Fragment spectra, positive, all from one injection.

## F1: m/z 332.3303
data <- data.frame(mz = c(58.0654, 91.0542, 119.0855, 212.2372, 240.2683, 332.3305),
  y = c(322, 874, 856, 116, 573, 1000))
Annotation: Best ion formula, uncertain: C23H42N+. tR 10.7 min.
Annotated peaks: 332.3305: C23H42N+ precursor | 240.2683: C16H34N+ loss of C7H8 | 212.2372: C14H30N+ loss of C9H12 | 119.0855: C9H11+ | 91.0542: C7H7+ | 58.0654: C3H8N+

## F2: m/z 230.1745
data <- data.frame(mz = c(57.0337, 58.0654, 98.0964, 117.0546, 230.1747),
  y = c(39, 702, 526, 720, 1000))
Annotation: Ion formula C12H24NO3+; adduct and structure open. tR 12.8 min.
Annotated peaks: 230.1747: C12H24NO3+ precursor | 117.0546: C5H9O3+ loss of C7H15N | 98.0964: C6H12N+ loss of C6H12O3 | 58.0654: C3H8N+ loss of C9H16O3 | 57.0337: C3H5O+ loss of C9H19NO2

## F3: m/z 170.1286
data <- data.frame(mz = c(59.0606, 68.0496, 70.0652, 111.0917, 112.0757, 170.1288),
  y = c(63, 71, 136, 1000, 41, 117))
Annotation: Ion formula C8H16N3O+; adduct and structure open. tR 12.3 min.
Annotated peaks: 170.1288: C8H16N3O+ precursor | 112.0757: C6H10NO+ loss of C2H6N2 | 111.0917: C6H11N2+ loss of C2H5NO | 70.0652: C4H8N+ loss of C4H8N2O | 68.0496: C4H6N+ loss of C4H10N2O | 59.0606: C2H7N2+ loss of C6H9NO

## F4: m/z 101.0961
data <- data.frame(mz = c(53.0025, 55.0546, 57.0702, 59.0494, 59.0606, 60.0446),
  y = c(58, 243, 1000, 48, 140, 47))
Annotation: C6H13O+; most likely C6H12O as [M+H]+. No structure assigned. Likely class: Organooxygen compounds. tR 10.7 min.
Chance of each structure: n-Butyl vinyl ether, C=COCCCC as [M+H]+: 9% | 2-Butoxyethanol, CCCCOCCO as [M+H-H2O]+: 4% | 1-ethenoxy-2-methylpropane, C=COCC(C)C as [M+H]+: 4% | 3-methylpentanal, CCC(C)CC=O as [M+H]+: 3% | 3,3-Dimethylbutyraldehyde, CC(C)(C)CC=O as [M+H]+: 3% | other: 77%
Annotated peaks: 59.0494: C3H7O+ loss of C3H6 | 57.0702: C4H9+ loss of C2H4O | 55.0546: C4H7+ loss of C2H6O

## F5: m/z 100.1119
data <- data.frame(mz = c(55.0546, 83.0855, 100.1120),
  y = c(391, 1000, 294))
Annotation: Ion formula C6H14N+; adduct and structure open. tR 12.8 min.
Annotated peaks: 100.1120: C6H14N+ precursor | 83.0855: C6H11+ loss of NH3 | 55.0546: C4H7+ loss of C2H7N

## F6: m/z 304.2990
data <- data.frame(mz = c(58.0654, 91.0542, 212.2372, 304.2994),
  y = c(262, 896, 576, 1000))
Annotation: Ion formula C21H38N+; adduct and structure open. tR 10.7 min.
Annotated peaks: 304.2994: C21H38N+ precursor | 212.2372: C14H30N+ loss of C7H8 | 91.0542: C7H7+ | 58.0654: C3H8N+

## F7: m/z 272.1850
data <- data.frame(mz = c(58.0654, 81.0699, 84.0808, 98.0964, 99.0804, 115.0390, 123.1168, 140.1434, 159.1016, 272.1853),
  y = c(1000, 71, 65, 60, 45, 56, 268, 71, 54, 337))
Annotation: Ion formula C14H26NO4+; adduct and structure open. tR 11.7 min.
Annotated peaks: 272.1853: C14H26NO4+ precursor | 159.1016: C8H15O3+ loss of C6H11NO | 140.1434: C9H18N+ loss of C5H8O4 | 123.1168: C9H15+ loss of C5H11NO4 | 115.0390: C5H7O3+ loss of C9H19NO | 99.0804: C6H11O+ loss of C8H15NO3 | 98.0964: C6H12N+ loss of C8H14O4 | 84.0808: C5H10N+ loss of C9H16O4 | 81.0699: C6H9+ loss of C8H17NO4 | 58.0654: C3H8N+

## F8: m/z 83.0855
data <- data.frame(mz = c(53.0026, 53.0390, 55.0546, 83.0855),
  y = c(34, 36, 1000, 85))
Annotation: Ion formula C6H11+; adduct and structure open. tR 11.0 min.
Annotated peaks: 83.0855: C6H11+ precursor | 55.0546: C4H7+ loss of C2H4

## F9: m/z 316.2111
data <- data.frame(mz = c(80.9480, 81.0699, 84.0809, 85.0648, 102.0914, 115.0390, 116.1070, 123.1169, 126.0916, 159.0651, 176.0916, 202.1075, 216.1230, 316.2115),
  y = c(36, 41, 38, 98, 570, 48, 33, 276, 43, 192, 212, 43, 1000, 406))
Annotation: Ion formula C16H30NO5+; adduct and structure open. tR 11.1 min.
Annotated peaks: 316.2115: C16H30NO5+ precursor | 216.1230: C10H18NO4+ loss of C6H12O | 202.1075: C9H16NO4+ loss of C7H14O | 176.0916: C7H14NO4+ loss of C9H16O | 159.0651: C7H11O4+ loss of C9H19NO | 126.0916: C7H12NO+ loss of C9H18O4 | 123.1169: C9H15+ loss of C7H15NO5 | 115.0390: C5H7O3+ | 102.0914: C5H12NO+ | 85.0648: C5H9O+ | 81.0699: C6H9+

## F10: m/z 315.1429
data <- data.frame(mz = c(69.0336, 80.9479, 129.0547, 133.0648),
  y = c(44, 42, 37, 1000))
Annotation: C15H23O7+; most likely C15H22O7 as [M+H]+. No structure assigned. tR 9.8 min.
Annotated peaks: 133.0648: C9H9O+ loss of C6H14O6 | 69.0336: C4H5O+

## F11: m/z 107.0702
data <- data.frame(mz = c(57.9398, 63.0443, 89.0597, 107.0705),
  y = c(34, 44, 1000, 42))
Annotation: Ion formula C4H11O3+; adduct and structure open. tR 9.9 min.
Chance of each structure for C4H10O3 [M+H]+: Diethylene glycol, OCCOCCO: 11% | 1,2,4-Butanetriol, OCCC(O)CO: 8% | 3-methoxypropane-1,2-diol, COCC(O)CO: 4% | other: 77%
Annotated peaks: 107.0705: C4H11O3+ precursor | 89.0597: C4H9O2+ loss of H2O | 63.0443: C2H7O2+ loss of C2H4O

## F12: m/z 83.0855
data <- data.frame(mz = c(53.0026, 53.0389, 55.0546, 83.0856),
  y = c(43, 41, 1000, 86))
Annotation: Ion formula C6H11+; adduct and structure open. tR 11.9 min.
Annotated peaks: 83.0856: C6H11+ precursor | 55.0546: C4H7+ loss of C2H4 | 53.0389: C4H5+ loss of C2H6

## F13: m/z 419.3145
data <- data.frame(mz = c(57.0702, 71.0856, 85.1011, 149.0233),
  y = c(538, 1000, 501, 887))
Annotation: Precursor ion composition C26H43O4+; no structure assigned. tR 10.3 min.
Annotated peaks: 149.0233: C8H5O3+ | 85.1011: C6H13+ | 71.0856: C5H11+ | 57.0702: C4H9+

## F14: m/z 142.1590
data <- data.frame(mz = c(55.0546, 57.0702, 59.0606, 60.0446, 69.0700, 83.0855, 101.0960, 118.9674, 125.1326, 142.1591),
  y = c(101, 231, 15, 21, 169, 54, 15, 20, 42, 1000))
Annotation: Ion formula C9H20N+; adduct and structure open. tR 12.2 min.
Annotated peaks: 142.1591: C9H20N+ precursor | 125.1326: C9H17+ loss of NH3 | 83.0855: C6H11+ loss of C3H9N | 69.0700: C5H9+ loss of C4H11N | 57.0702: C4H9+ loss of C5H11N | 55.0546: C4H7+ loss of C5H13N

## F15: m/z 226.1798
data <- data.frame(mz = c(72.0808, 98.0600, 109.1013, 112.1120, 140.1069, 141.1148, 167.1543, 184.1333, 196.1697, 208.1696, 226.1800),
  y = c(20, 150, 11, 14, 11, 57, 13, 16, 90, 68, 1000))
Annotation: C13H24NO2+; most likely C13H23NO2 as [M+H]+. No structure assigned. tR 11.8 min.
Annotated peaks: 226.1800: C13H24NO2+ precursor | 208.1696: C13H22NO+ loss of H2O | 196.1697: C12H22NO+ loss of CH2O | 184.1333: C10H18NO2+ loss of C3H6 | 140.1069: C8H14NO+ loss of C5H10O | 112.1120: C7H14N+ loss of C6H10O2 | 109.1013: C8H13+ loss of C5H11NO2 | 98.0600: C5H8NO+ loss of C8H16O | 72.0808: C4H10N+ loss of C9H14O2

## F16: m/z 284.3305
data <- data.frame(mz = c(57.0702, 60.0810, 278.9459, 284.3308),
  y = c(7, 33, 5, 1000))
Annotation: Ion formula C19H42N+; adduct and structure open. tR 11.0 min.
Chance of each structure for C19H42N [M]+: cetrimonium, CCCCCCCCCCCCCCCC[N+](C)(C)C: 20% | other: 80%
Annotated peaks: 284.3308: C19H42N+ precursor | 60.0810: C3H10N+ | 57.0702: C4H9+

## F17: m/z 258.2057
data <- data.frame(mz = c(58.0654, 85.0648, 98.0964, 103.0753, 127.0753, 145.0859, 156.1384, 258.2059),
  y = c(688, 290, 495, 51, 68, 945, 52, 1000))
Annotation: Best ion formula, uncertain: C14H28NO3+. tR 12.3 min.
Annotated peaks: 258.2059: C14H28NO3+ precursor | 156.1384: C9H18NO+ loss of C5H10O2 | 145.0859: C7H13O3+ loss of C7H15N | 127.0753: C7H11O2+ loss of C7H17NO | 103.0753: C5H11O2+ loss of C9H17NO | 98.0964: C6H12N+ loss of C8H16O3 | 85.0648: C5H9O+ loss of C9H19NO2 | 58.0654: C3H8N+

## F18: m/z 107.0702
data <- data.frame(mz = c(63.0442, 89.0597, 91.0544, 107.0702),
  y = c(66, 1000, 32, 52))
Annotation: Ion formula C4H11O3+; adduct and structure open. tR 10.5 min.
Annotated peaks: 107.0702: C4H11O3+ precursor | 89.0597: C4H9O2+ loss of H2O | 63.0442: C2H7O2+ loss of C2H4O

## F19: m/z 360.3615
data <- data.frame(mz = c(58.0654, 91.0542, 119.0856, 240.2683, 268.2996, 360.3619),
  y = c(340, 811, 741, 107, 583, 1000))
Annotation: Ion formula C25H46N+; adduct and structure open. tR 10.7 min.
Annotated peaks: 360.3619: C25H46N+ precursor | 268.2996: C18H38N+ loss of C7H8 | 240.2683: C16H34N+ loss of C9H12 | 119.0856: C9H11+ | 91.0542: C7H7+ | 58.0654: C3H8N+

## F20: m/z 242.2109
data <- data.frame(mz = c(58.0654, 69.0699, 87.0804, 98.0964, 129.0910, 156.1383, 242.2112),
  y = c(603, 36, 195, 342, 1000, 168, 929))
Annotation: Ion formula C14H28NO2+; adduct and structure open. tR 11.6 min.
Annotated peaks: 242.2112: C14H28NO2+ precursor | 156.1383: C9H18NO+ loss of C5H10O | 129.0910: C7H13O2+ loss of C7H15N | 98.0964: C6H12N+ loss of C8H16O2 | 87.0804: C5H11O+ loss of C9H17NO | 58.0654: C3H8N+ loss of C11H20O2

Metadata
Mass spectrometer: Thermo Exactive Plus Orbitrap
This injection: run type: blank; method: HILIC, positive mode
Title: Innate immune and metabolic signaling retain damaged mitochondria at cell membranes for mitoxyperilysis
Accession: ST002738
